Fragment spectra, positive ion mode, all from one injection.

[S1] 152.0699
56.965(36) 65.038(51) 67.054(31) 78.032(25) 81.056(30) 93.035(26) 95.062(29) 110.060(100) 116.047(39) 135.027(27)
Ion C8H10NO2+, likely [M+H]+ of C8H9NO2; structure open. (p = 0.93).
Candidates for C8H9NO2 [M+H]+, with the chance of each: Acetaminophen, CC(=O)Nc1ccc(O)cc1, p=24% | N-[(E)-2-(furan-3-yl)ethenyl]acetamide, CC(=O)NC=Cc1ccoc1, p=9% | 3-Acetamidophenol, CC(=O)Nc1cccc(O)c1, p=4% | other, p=63%
Assigned peaks: 65.038 C5H5+ (loss of C3H5NO2) | 67.054 C5H7+ (loss of C3H3NO2) | 78.032 C5H4N+ (loss of C3H6O2) | 110.060 C6H8NO+ (loss of C2H2O)

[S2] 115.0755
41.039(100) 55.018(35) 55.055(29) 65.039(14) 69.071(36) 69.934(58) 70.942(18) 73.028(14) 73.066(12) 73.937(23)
Ion C6H11O2+, likely [M+H]+ of C6H10O2; structure open. (p = 0.98).
Candidates for C6H10O2 [M+H]+, with the chance of each: Gamma-Caprolactone, CCC1CCC(=O)O1, p=7% | 5-Hexanolide, CC1CCCC(=O)O1, p=6% | Caprolactone, O=C1CCCCCO1, p=6% | other, p=81%
Assigned peaks: 41.039 C3H5+ (loss of C3H6O2) | 55.018 C3H3O+ (loss of C3H8O) | 55.055 C4H7+ (loss of C2H4O2) | 65.039 C5H5+ (loss of CH6O2) | 73.028 C3H5O2+ (loss of C3H6) | 73.066 C4H9O+ (loss of C2H2O)

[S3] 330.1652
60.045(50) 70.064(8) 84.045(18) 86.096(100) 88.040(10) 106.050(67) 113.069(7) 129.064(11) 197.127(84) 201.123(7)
Composition C14H24N3O6+; not identified further. (p = 1.00).
Assigned peaks: 60.045 C2H6NO+ | 70.064 C4H8N+ | 84.045 C4H6NO+ | 86.096 C5H12N+ | 88.040 C3H6NO2+ | 106.050 C3H8NO3+ | 113.069 C5H9N2O+ | 197.127 C10H17N2O2+ (loss of C4H7NO4) | 201.123 C9H17N2O3+ (loss of C5H7NO3)

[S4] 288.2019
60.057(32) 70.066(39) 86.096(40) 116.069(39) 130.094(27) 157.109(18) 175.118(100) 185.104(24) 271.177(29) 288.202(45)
Ion C12H26N5O3+, likely [M+H]+ of C12H25N5O3; structure open. (p = 0.99).
Candidates for C12H25N5O3 [M+H]+, with the chance of each: isoleucylarginine, CCC(C)C(N)C(=O)NC(CCCN=C(N)N)C(=O)O, p=8% | LR dipeptide, CC(C)CC(N)C(=O)NC(CCCN=C(N)N)C(=O)O, p=6% | other, p=86%
Assigned peaks: 70.066 C4H8N+ | 86.096 C5H12N+ | 116.069 C5H10NO2+ (loss of C7H16N4O) | 157.109 C6H13N4O+ (loss of C6H13NO2) | 175.118 C6H15N4O2+ (loss of C6H11NO) | 271.177 C12H23N4O3+ (loss of NH3) | 288.202 precursor

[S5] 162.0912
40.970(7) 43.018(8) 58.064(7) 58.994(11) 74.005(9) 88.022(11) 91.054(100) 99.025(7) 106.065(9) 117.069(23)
Composition C10H12NO+; not identified further. (p = 0.95).
Assigned peaks: 43.018 C2H3O+ (loss of C8H9N) | 58.064 C3H8N+ (loss of C7H4O) | 91.054 C7H7+ (loss of C3H5NO) | 106.065 C7H8N+ (loss of C3H4O) | 117.069 C9H9+ (loss of CH3NO)

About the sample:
Species: Homo sapiens
Mass spectrometer: 6545 Q-TOF LC/MS
Title: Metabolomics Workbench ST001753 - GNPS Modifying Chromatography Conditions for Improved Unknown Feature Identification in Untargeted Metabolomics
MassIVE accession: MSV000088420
